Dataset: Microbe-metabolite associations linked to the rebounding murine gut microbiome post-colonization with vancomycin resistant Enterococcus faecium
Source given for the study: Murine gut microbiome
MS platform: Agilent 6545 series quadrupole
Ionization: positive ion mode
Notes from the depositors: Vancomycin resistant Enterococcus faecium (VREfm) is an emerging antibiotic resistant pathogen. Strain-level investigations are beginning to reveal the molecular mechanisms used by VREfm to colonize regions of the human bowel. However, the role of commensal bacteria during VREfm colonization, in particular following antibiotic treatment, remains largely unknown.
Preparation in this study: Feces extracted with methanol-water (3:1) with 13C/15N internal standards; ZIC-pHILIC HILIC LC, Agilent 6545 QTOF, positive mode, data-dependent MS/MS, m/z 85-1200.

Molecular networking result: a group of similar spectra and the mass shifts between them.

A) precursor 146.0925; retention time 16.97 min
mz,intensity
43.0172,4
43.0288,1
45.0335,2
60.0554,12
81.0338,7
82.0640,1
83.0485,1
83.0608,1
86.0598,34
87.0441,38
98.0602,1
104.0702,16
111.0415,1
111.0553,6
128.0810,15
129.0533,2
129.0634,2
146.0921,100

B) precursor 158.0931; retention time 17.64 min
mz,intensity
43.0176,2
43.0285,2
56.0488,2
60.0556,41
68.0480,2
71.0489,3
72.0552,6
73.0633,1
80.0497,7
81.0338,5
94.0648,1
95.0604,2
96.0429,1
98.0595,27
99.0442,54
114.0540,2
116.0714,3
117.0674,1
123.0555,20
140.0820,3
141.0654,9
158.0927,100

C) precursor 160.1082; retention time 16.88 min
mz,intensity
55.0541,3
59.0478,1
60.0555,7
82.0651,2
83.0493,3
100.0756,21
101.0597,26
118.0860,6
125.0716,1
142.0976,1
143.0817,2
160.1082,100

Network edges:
C - A: 14.0157 (+CH2)
B - A: 12.0005 (+C)

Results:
A: Neutral formula C5H11N3O2 ([M+H]+); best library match 4-guanidinobutanoic acid, SMILES N=C(N)NCCCC(=O)O. Class: Organic acids and derivatives > Carboxylic acids and derivatives.
C: Ion C6H14N3O2+, likely [M+H]+ of C6H13N3O2; structure open. (p = 0.97)
B: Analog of 4-guanidinobutanoic acid (N=C(N)NCCCC(=O)O); mass difference +12.0000, +C. Formula C6H11N3O2, [M+H]+. Treat the relationship as a lead only.
